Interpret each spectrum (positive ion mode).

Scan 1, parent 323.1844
strong (>30%): 323.184 [C18H27O5+ (precursor)] 137.059 [C8H9O2+] 109.065 [C7H9O+] 81.070 [C6H9+]
medium (5-30%): 149.096 [C10H13O+] 177.091 [C11H13O2+] 95.085 [C7H11+] 305.174 [C18H25O4+] 287.164 [C18H23O3+] 123.080 [C8H11O+]
Annotation: Ion formula C18H27O5+; adduct and structure open. (p = 0.99). RT 4.2 min.

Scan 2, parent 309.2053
strong (>30%): 137.059 [C8H9O2+] 109.065 [C7H9O+] 121.101 309.204 [C18H29O4+ (precursor)] 93.070 [C7H9+] 81.070 [C6H9+] 291.195 [C18H27O3+] 273.184 [C18H25O2+] 79.054 [C6H7+] 135.117 [C10H15+]
Annotation: Ion formula C18H29O4+; adduct and structure open. (p = 0.99). RT 4.2 min.

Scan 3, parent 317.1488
strong (>30%): 204.065 [C11H10NO3+] 317.149 [C17H21N2O4+ (precursor)] 186.055 [C11H8NO2+] 120.044 [C7H6NO+]
medium (5-30%): 272.080 156.102 [C8H14NO2+] 255.149 [C16H19N2O+] 162.055 [C9H8NO2+] 86.096 [C5H12N+] 272.126
Annotation: Likely formula C17H20N2O4 ([M+H]+, ion C17H21N2O4+). (p = 0.79). RT 4.3 min.

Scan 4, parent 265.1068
strong (>30%): 203.106 [C13H15O2+] 139.039 [C7H7O3+]
medium (5-30%): 247.096 [C14H15O4+] 83.049 [C5H7O+] 265.106 [C14H17O5+ (precursor)] 204.110 135.044 [C8H7O2+] 219.101 [C13H15O3+]
weak (<5%): 177.091 [C11H13O2+] 188.083
Annotation: Ion formula C14H17O5+; adduct and structure open. (p = 1.00). RT 4.3 min.

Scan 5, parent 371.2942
strong (>30%): 371.293 [C25H39O2+ (precursor)] 95.085 [C7H11+] 81.070 [C6H9+] 147.065 121.101 107.085 [C8H11+] 109.101 [C8H13+] 353.283 [C25H37O+] 93.070 [C7H9+] 129.054
Annotation: Ion formula C25H39O2+; adduct and structure open. (p = 1.00). RT 4.3 min.

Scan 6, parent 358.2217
strong (>30%): 305.174 [C18H25O4+] 323.185 [C18H27O5+] 272.080 135.117 [C10H15+] 133.101 [C10H13+] 177.088 95.085 [C7H11+] 341.196 [C18H29O6+] 107.049 [C7H7O+]
medium (5-30%): 287.163 [C18H23O3+]
Annotation: Likely formula C18H28O6 ([M+NH4]+, ion C18H32NO6+). (p = 0.98). RT 4.3 min.

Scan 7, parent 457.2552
strong (>30%): 457.255 [C25H38NaO6+ (precursor)]
medium (5-30%): 191.068 [C9H12NaO3+] 192.075 301.140 [C16H22NaO4+] 302.147 [C16H23NaO4+•] 178.096
weak (<5%): 439.242 315.155 [C17H24NaO4+] 121.101 123.117 [C9H15+]
Annotation: Likely formula C25H38O6 ([M+Na]+, ion C25H38NaO6+). (p = 0.93). RT 4.3 min.

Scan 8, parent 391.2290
strong (>30%): 177.088 [C7H9N6+] 207.099 [C8H11N6O+] 283.151
weak (<5%): 178.092 208.102 253.141 284.154 301.161 [C11H21N6O4+] 329.192 [C13H25N6O4+] 149.023
Annotation: Level 2: Hexa(methoxymethyl)melamine | C15H30N6O6 | [M+H]+ | COCN(COC)c1nc(N(COC)COC)nc(N(COC)COC)n1. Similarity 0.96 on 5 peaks. RT 4.4 min.

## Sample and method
Organism or sample type: Alternaria
Instrument: Q Exactive
Study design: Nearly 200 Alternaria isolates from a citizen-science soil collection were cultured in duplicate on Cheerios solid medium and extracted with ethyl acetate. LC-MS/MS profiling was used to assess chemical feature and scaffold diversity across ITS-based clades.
Time: 3 weeks
Extract: ethyl acetate
Material: fungal culture extract
Method: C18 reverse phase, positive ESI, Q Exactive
Data set: Chemical and Genetic Fungal Diversity
